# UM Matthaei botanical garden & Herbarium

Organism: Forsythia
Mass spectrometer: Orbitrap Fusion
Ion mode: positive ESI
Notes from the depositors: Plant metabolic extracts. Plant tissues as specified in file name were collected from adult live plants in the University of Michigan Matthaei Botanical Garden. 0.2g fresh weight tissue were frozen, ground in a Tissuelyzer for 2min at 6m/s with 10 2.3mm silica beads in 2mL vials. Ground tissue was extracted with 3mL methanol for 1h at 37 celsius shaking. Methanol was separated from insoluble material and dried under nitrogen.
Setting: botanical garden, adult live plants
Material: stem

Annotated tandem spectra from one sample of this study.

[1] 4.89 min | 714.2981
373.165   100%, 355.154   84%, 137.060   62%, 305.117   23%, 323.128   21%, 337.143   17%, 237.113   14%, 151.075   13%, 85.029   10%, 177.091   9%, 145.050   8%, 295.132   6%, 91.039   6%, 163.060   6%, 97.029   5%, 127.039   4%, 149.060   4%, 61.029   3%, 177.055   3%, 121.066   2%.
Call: Ion C33H48NO16+, likely [M+NH4]+ of C33H44O16; structure open. Class: Lignan glycosides.
Peak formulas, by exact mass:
- 373.165 C21H25O6+
- 355.154 C21H23O5+
- 337.143 C21H21O4+
- 323.128 C20H19O4+
- 305.117 C20H17O3+
- 295.132 C19H19O3+
- 237.113 C13H17O4+
- 177.091 C11H13O2+
- 163.060 C6H11O5+
- 151.075 C9H11O2+
- 149.060 C9H9O2+
- 145.050 C6H9O4+
- 137.060 C8H9O2+
- 127.039 C6H7O3+
- 97.029 C5H5O2+
- 91.039 C3H7O3+
- 85.029 C4H5O2+
Ranked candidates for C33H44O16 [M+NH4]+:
- 0.47 Arctigenin 4'-O-beta-gentiobioside, COc1ccc(CC2COC(=O)C2Cc2ccc(OC3OC(COC4OC(CO)C(O)C(O)C4O)C(O)C(O)C3O)c(OC)c2)cc1OC
- 0.53 not listed

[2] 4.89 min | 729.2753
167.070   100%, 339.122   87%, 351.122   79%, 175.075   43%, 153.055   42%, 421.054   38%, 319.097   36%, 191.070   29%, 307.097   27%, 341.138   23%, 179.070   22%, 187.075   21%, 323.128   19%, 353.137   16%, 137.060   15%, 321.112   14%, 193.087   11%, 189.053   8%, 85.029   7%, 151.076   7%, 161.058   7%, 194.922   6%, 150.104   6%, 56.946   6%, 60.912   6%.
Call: Composition C37H45O15+; not identified further.
Peak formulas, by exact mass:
- 421.054 C22H13O9+
- 353.137 C21H21O5+
- 351.122 C21H19O5+
- 341.138 C20H21O5+
- 339.122 C20H19O5+
- 323.128 C20H19O4+
- 321.112 C20H17O4+
- 319.097 C20H15O4+
- 307.097 C19H15O4+
- 193.087 C11H13O3+
- 191.070 C11H11O3+
- 187.075 C12H11O2+
- 179.070 C10H11O3+
- 175.075 C11H11O2+
- 167.070 C9H11O3+
- 153.055 C8H9O3+
- 151.076 C9H11O2+
- 137.060 C8H9O2+
- 85.029 C4H5O2+

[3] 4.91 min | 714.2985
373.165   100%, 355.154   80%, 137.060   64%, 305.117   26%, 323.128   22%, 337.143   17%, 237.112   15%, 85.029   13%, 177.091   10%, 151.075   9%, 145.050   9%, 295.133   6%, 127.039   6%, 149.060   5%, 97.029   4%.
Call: Ion C33H48NO16+, likely [M+NH4]+ of C33H44O16; structure open. Class: Lignan glycosides.
Peak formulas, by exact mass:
- 373.165 C21H25O6+
- 355.154 C21H23O5+
- 337.143 C21H21O4+
- 323.128 C20H19O4+
- 305.117 C20H17O3+
- 295.133 C19H19O3+
- 237.112 C13H17O4+
- 177.091 C11H13O2+
- 151.075 C9H11O2+
- 149.060 C9H9O2+
- 145.050 C6H9O4+
- 137.060 C8H9O2+
- 127.039 C6H7O3+
- 85.029 C4H5O2+
Ranked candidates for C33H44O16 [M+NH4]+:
- 0.47 Arctigenin 4'-O-beta-gentiobioside, COc1ccc(CC2COC(=O)C2Cc2ccc(OC3OC(COC4OC(CO)C(O)C(O)C4O)C(O)C(O)C3O)c(OC)c2)cc1OC
- 0.53 not listed

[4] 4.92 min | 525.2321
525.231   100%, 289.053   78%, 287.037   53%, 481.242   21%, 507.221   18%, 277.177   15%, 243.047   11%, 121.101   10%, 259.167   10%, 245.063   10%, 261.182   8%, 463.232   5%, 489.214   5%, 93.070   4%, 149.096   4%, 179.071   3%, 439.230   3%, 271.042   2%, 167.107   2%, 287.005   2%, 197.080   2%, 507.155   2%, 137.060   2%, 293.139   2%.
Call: Ion C24H38NaO11+, likely [M+Na]+ of C24H38O11; structure open.
Peak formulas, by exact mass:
- 525.231 precursor
- 507.221 C24H36NaO10+
- 481.242 C23H38NaO9+
- 463.232 C23H36NaO8+
- 289.053 C9H14NaO9+
- 287.037 C9H12NaO9+
- 277.177 C15H26NaO3+
- 261.182 C15H26NaO2+
- 259.167 C15H24NaO2+
- 245.063 C8H14NaO7+
- 243.047 C8H12NaO7+
- 149.096 C10H13O+
- 121.101 C9H13+
- 93.070 C7H9+

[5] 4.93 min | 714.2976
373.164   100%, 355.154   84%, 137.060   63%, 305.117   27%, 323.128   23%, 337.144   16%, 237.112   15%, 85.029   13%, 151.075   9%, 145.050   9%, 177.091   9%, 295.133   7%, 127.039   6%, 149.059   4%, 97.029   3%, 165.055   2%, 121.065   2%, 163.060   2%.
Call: Ion C33H48NO16+, likely [M+NH4]+ of C33H44O16; structure open. Class: Lignan glycosides.
Peak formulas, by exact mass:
- 373.164 C21H25O6+
- 355.154 C21H23O5+
- 337.144 C21H21O4+
- 323.128 C20H19O4+
- 305.117 C20H17O3+
- 295.133 C19H19O3+
- 237.112 C13H17O4+
- 177.091 C11H13O2+
- 151.075 C9H11O2+
- 149.059 C9H9O2+
- 145.050 C6H9O4+
- 137.060 C8H9O2+
- 127.039 C6H7O3+
- 85.029 C4H5O2+
Ranked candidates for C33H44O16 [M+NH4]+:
- 0.47 Arctigenin 4'-O-beta-gentiobioside, COc1ccc(CC2COC(=O)C2Cc2ccc(OC3OC(COC4OC(CO)C(O)C(O)C4O)C(O)C(O)C3O)c(OC)c2)cc1OC
- 0.53 not listed

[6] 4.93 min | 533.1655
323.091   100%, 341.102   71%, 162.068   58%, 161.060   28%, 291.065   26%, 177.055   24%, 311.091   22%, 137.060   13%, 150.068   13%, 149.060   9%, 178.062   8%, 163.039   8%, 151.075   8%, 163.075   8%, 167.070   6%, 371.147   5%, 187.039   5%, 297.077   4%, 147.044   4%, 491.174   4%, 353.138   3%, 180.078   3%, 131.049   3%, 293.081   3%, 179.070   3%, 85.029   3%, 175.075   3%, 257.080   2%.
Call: Ion C26H29O12+, likely [M+H]+ of C26H28O12; structure open.
Peak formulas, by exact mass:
- 371.147 C21H23O6+
- 341.102 C19H17O6+
- 323.091 C19H15O5+
- 311.091 C18H15O5+
- 297.077 C17H13O5+
- 291.065 C18H11O4+
- 187.039 C11H7O3+
- 177.055 C10H9O3+
- 167.070 C9H11O3+
- 163.075 C10H11O2+
- 163.039 C9H7O3+
- 162.068 C10H10O2+•
- 161.060 C10H9O2+
- 151.075 C9H11O2+
- 150.068 C9H10O2+•
- 149.060 C9H9O2+
- 147.044 C9H7O2+
- 137.060 C8H9O2+

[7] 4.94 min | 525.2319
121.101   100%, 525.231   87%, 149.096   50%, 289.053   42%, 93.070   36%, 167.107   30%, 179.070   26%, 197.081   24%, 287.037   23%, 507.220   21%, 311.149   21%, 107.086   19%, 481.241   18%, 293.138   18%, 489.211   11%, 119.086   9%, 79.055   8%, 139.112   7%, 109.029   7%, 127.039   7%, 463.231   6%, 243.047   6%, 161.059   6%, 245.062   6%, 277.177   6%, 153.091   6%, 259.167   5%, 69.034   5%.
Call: Composition C26H37O11+; not identified further.
Peak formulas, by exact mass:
- 525.231 precursor
- 489.211 C26H33O9+
- 463.231 C25H35O8+
- 311.149 C16H23O6+
- 293.138 C16H21O5+
- 197.081 C10H13O4+
- 179.070 C10H11O3+
- 167.107 C10H15O2+
- 161.059 C10H9O2+
- 153.091 C9H13O2+
- 149.096 C10H13O+
- 139.112 C9H15O+
- 127.039 C6H7O3+
- 121.101 C9H13+
- 119.086 C9H11+
- 109.029 C6H5O2+
- 107.086 C8H11+
- 93.070 C7H9+
- 79.055 C6H7+
- 69.034 C4H5O+

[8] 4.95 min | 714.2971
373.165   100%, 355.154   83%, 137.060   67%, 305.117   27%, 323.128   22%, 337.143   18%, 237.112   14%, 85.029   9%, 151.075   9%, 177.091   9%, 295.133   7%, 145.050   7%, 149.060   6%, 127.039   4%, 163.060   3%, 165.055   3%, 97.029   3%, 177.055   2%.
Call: Ion C33H48NO16+, likely [M+NH4]+ of C33H44O16; structure open. Class: Lignan glycosides.
Peak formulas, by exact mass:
- 373.165 C21H25O6+
- 355.154 C21H23O5+
- 337.143 C21H21O4+
- 323.128 C20H19O4+
- 305.117 C20H17O3+
- 295.133 C19H19O3+
- 237.112 C13H17O4+
- 177.091 C11H13O2+
- 151.075 C9H11O2+
- 149.060 C9H9O2+
- 145.050 C6H9O4+
- 137.060 C8H9O2+
- 127.039 C6H7O3+
- 85.029 C4H5O2+
Ranked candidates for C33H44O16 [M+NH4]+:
- 0.47 Arctigenin 4'-O-beta-gentiobioside, COc1ccc(CC2COC(=O)C2Cc2ccc(OC3OC(COC4OC(CO)C(O)C(O)C4O)C(O)C(O)C3O)c(OC)c2)cc1OC
- 0.53 not listed

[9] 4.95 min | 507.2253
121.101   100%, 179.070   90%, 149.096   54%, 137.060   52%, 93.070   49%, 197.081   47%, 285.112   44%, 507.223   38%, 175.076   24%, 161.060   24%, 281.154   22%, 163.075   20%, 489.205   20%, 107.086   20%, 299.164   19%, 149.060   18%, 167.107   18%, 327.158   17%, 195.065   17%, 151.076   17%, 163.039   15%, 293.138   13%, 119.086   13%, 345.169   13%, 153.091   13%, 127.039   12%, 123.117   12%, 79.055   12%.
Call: Composition C26H35O10+; not identified further.
Peak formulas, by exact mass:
- 507.223 precursor
- 345.169 C20H25O5+
- 327.158 C20H23O4+
- 299.164 C19H23O3+
- 293.138 C16H21O5+
- 285.112 C17H17O4+
- 281.154 C19H21O2+
- 197.081 C10H13O4+
- 195.065 C10H11O4+
- 179.070 C10H11O3+
- 175.076 C11H11O2+
- 167.107 C10H15O2+
- 163.075 C10H11O2+
- 163.039 C9H7O3+
- 161.060 C10H9O2+
- 153.091 C9H13O2+
- 151.076 C9H11O2+
- 149.096 C10H13O+
- 149.060 C9H9O2+
- 137.060 C8H9O2+
- 127.039 C6H7O3+
- 123.117 C9H15+
- 121.101 C9H13+
- 119.086 C9H11+
- 107.086 C8H11+
- 93.070 C7H9+
- 79.055 C6H7+

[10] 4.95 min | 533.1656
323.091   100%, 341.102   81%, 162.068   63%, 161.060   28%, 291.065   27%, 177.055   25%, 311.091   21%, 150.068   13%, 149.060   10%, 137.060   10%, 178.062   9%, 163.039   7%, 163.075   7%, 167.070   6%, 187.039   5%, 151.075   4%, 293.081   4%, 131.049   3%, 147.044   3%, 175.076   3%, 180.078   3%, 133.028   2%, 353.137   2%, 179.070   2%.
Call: Ion C26H29O12+, likely [M+H]+ of C26H28O12; structure open.
Peak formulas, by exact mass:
- 341.102 C19H17O6+
- 323.091 C19H15O5+
- 311.091 C18H15O5+
- 293.081 C18H13O4+
- 291.065 C18H11O4+
- 187.039 C11H7O3+
- 177.055 C10H9O3+
- 167.070 C9H11O3+
- 163.075 C10H11O2+
- 163.039 C9H7O3+
- 162.068 C10H10O2+•
- 161.060 C10H9O2+
- 151.075 C9H11O2+
- 150.068 C9H10O2+•
- 149.060 C9H9O2+
- 137.060 C8H9O2+

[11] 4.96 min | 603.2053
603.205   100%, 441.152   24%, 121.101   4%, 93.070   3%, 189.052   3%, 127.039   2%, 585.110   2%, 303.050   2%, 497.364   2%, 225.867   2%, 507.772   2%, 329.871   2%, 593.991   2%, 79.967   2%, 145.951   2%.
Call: Composition C28H36NaO13+; not identified further.
Peak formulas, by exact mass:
- 603.205 precursor
- 441.152 C22H26NaO8+
- 303.050 C15H11O7+
- 189.052 C9H10NaO3+
- 127.039 C6H7O3+
- 121.101 C9H13+
- 93.070 C7H9+

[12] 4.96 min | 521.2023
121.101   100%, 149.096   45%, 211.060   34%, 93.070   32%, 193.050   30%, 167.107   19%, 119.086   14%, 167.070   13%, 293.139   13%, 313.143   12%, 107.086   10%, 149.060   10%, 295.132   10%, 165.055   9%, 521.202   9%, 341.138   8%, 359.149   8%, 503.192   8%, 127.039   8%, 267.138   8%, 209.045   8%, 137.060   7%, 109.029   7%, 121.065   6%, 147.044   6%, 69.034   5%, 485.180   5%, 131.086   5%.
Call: Composition C26H33O11+; not identified further. Class: Saccharolipids.
Peak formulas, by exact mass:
- 521.202 precursor
- 503.192 C26H31O10+
- 485.180 C26H29O9+
- 359.149 C20H23O6+
- 341.138 C20H21O5+
- 313.143 C19H21O4+
- 295.132 C19H19O3+
- 293.139 C16H21O5+
- 267.138 C18H19O2+
- 211.060 C10H11O5+
- 209.045 C10H9O5+
- 193.050 C10H9O4+
- 167.107 C10H15O2+
- 167.070 C9H11O3+
- 165.055 C9H9O3+
- 149.096 C10H13O+
- 149.060 C9H9O2+
- 147.044 C9H7O2+
- 137.060 C8H9O2+
- 131.086 C10H11+
- 127.039 C6H7O3+
- 121.101 C9H13+
- 121.065 C8H9O+
- 119.086 C9H11+
- 109.029 C6H5O2+
- 107.086 C8H11+
- 93.070 C7H9+
- 69.034 C4H5O+

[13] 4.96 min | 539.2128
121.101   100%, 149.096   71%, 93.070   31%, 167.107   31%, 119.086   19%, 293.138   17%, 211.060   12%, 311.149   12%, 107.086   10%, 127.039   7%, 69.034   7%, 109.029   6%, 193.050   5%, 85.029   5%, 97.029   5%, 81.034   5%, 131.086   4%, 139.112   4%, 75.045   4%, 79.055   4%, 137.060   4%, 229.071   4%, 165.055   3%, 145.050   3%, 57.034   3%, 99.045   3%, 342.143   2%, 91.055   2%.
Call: Level 3: related to the [M+H-H2O]+ ion of cypellocarpin A, CC(C)(O)C1CC=C(C(=O)OCC2OC(Oc3cc(C(=O)O)cc(O)c3O)C(O)C(O)C2O)CC1, with +C3H6O (+58.0419 Da). Ion formula C26H35O12+. The scaffold is a hypothesis.
Peak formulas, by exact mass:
- 311.149 C16H23O6+
- 293.138 C16H21O5+
- 211.060 C10H11O5+
- 167.107 C10H15O2+
- 149.096 C10H13O+
- 145.050 C6H9O4+
- 139.112 C9H15O+
- 131.086 C10H11+
- 127.039 C6H7O3+
- 121.101 C9H13+
- 119.086 C9H11+
- 109.029 C6H5O2+
- 107.086 C8H11+
- 99.045 C5H7O2+
- 97.029 C5H5O2+
- 93.070 C7H9+
- 91.055 C7H7+
- 85.029 C4H5O2+
- 81.034 C5H5O+
- 79.055 C6H7+

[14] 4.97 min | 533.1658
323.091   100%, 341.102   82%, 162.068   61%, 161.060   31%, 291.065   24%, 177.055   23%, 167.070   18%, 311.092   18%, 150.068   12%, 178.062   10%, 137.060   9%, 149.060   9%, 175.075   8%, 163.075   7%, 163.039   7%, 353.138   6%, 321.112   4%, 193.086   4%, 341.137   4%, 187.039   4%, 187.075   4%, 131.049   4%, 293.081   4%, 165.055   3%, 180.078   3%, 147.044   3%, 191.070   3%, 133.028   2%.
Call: Ion C26H29O12+, likely [M+H]+ of C26H28O12; structure open.
Peak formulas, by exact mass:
- 353.138 C21H21O5+
- 341.102 C19H17O6+
- 323.091 C19H15O5+
- 321.112 C20H17O4+
- 311.092 C18H15O5+
- 291.065 C18H11O4+
- 177.055 C10H9O3+
- 175.075 C11H11O2+
- 167.070 C9H11O3+
- 163.075 C10H11O2+
- 163.039 C9H7O3+
- 162.068 C10H10O2+•
- 161.060 C10H9O2+
- 150.068 C9H10O2+•
- 149.060 C9H9O2+
- 137.060 C8H9O2+

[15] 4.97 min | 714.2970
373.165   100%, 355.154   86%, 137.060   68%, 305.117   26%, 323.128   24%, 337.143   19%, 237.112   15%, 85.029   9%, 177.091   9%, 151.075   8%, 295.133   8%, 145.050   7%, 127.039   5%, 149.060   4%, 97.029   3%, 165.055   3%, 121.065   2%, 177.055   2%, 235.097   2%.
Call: Ion C33H48NO16+, likely [M+NH4]+ of C33H44O16; structure open. Class: Lignan glycosides.
Peak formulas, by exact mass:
- 373.165 C21H25O6+
- 355.154 C21H23O5+
- 337.143 C21H21O4+
- 323.128 C20H19O4+
- 305.117 C20H17O3+
- 295.133 C19H19O3+
- 237.112 C13H17O4+
- 177.091 C11H13O2+
- 151.075 C9H11O2+
- 149.060 C9H9O2+
- 145.050 C6H9O4+
- 137.060 C8H9O2+
- 127.039 C6H7O3+
- 85.029 C4H5O2+
Ranked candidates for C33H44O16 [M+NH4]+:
- 0.47 Arctigenin 4'-O-beta-gentiobioside, COc1ccc(CC2COC(=O)C2Cc2ccc(OC3OC(COC4OC(CO)C(O)C(O)C4O)C(O)C(O)C3O)c(OC)c2)cc1OC
- 0.53 not listed

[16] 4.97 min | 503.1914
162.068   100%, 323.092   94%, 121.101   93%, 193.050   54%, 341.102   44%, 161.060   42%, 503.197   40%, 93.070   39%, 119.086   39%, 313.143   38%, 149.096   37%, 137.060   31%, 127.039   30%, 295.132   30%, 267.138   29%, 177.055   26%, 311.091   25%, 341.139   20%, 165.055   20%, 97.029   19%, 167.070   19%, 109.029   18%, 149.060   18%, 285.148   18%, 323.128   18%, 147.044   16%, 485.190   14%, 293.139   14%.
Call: Ion formula probably C26H31O10+.
Peak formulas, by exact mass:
- 503.197 precursor
- 341.139 C20H21O5+
- 341.102 C19H17O6+
- 323.128 C20H19O4+
- 323.092 C19H15O5+
- 313.143 C19H21O4+
- 311.091 C18H15O5+
- 295.132 C19H19O3+
- 293.139 C16H21O5+
- 285.148 C18H21O3+
- 267.138 C18H19O2+
- 193.050 C10H9O4+
- 177.055 C10H9O3+
- 167.070 C9H11O3+
- 165.055 C9H9O3+
- 162.068 C10H10O2+•
- 161.060 C10H9O2+
- 149.096 C10H13O+
- 149.060 C9H9O2+
- 147.044 C9H7O2+
- 137.060 C8H9O2+
- 127.039 C6H7O3+
- 121.101 C9H13+
- 119.086 C9H11+
- 109.029 C6H5O2+
- 97.029 C5H5O2+
- 93.070 C7H9+

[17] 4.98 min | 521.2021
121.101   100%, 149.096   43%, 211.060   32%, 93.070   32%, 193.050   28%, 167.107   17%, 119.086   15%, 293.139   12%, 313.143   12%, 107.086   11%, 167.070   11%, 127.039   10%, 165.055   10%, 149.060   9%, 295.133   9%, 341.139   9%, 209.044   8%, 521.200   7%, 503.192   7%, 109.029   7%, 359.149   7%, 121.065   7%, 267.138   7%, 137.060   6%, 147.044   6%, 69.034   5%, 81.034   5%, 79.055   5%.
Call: Composition C26H33O11+; not identified further. Class: Saccharolipids.
Peak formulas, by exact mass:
- 521.200 precursor
- 503.192 C26H31O10+
- 359.149 C20H23O6+
- 341.139 C20H21O5+
- 313.143 C19H21O4+
- 295.133 C19H19O3+
- 293.139 C16H21O5+
- 267.138 C18H19O2+
- 211.060 C10H11O5+
- 209.044 C10H9O5+
- 193.050 C10H9O4+
- 167.107 C10H15O2+
- 167.070 C9H11O3+
- 165.055 C9H9O3+
- 149.096 C10H13O+
- 149.060 C9H9O2+
- 147.044 C9H7O2+
- 137.060 C8H9O2+
- 127.039 C6H7O3+
- 121.101 C9H13+
- 121.065 C8H9O+
- 119.086 C9H11+
- 109.029 C6H5O2+
- 107.086 C8H11+
- 93.070 C7H9+
- 81.034 C5H5O+
- 79.055 C6H7+
- 69.034 C4H5O+

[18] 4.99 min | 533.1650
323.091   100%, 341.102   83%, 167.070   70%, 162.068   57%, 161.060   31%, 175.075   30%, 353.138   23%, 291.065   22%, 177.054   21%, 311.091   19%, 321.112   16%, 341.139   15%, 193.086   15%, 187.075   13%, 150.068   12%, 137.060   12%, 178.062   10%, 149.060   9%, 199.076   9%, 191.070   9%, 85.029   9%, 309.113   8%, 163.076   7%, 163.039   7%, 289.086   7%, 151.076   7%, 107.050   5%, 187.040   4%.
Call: Ion C26H29O12+, likely [M+H]+ of C26H28O12; structure open.
Peak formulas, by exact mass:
- 353.138 C21H21O5+
- 341.139 C20H21O5+
- 341.102 C19H17O6+
- 323.091 C19H15O5+
- 321.112 C20H17O4+
- 311.091 C18H15O5+
- 309.113 C19H17O4+
- 291.065 C18H11O4+
- 289.086 C19H13O3+
- 199.076 C13H11O2+
- 193.086 C11H13O3+
- 191.070 C11H11O3+
- 187.075 C12H11O2+
- 187.040 C11H7O3+
- 178.062 C10H10O3+•
- 177.054 C10H9O3+
- 175.075 C11H11O2+
- 167.070 C9H11O3+
- 163.076 C10H11O2+
- 163.039 C9H7O3+
- 162.068 C10H10O2+•
- 161.060 C10H9O2+
- 151.076 C9H11O2+
- 150.068 C9H10O2+•
- 149.060 C9H9O2+
- 137.060 C8H9O2+
- 107.050 C7H7O+
- 85.029 C4H5O2+

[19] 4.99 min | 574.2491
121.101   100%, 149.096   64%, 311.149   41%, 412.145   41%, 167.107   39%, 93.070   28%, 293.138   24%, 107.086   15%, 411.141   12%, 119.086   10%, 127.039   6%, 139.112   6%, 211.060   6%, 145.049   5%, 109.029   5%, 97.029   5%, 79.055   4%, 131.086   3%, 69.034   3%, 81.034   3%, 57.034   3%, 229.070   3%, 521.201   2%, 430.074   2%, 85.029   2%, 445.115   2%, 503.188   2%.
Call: Composition C26H40NO13+; not identified further.
Peak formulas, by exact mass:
- 412.145 C15H26NO12+
- 311.149 C16H23O6+
- 293.138 C16H21O5+
- 211.060 C10H11O5+
- 167.107 C10H15O2+
- 149.096 C10H13O+
- 145.049 C6H9O4+
- 139.112 C9H15O+
- 127.039 C6H7O3+
- 121.101 C9H13+
- 119.086 C9H11+
- 109.029 C6H5O2+
- 107.086 C8H11+
- 97.029 C5H5O2+
- 93.070 C7H9+
- 79.055 C6H7+

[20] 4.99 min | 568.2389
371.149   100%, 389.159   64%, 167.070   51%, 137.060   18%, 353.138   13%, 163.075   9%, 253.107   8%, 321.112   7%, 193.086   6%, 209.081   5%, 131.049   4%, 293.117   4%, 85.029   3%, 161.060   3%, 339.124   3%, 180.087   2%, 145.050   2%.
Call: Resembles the [M+NH4]+ spectrum of Styraxlignolide f (COc1ccc(CC2C(=O)OCC2Cc2ccc(OC3OC(CO)C(O)C(O)C3O)c(OC)c2)cc1OC, m/z 552.2439); the precursor differs by +O. Ion C27H38NO12+, neutral C27H34O12. Reads as an extra oxygen (hydroxylated or oxidized form). The formula is firmer than the structure.
Peak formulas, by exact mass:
- 389.159 C21H25O7+
- 371.149 C21H23O6+
- 293.117 C19H17O3+
- 253.107 C13H17O5+
- 193.086 C11H13O3+
- 180.087 C6H14NO5+
- 167.070 C9H11O3+
- 163.075 C10H11O2+
- 161.060 C10H9O2+
- 137.060 C8H9O2+
- 85.029 C4H5O2+
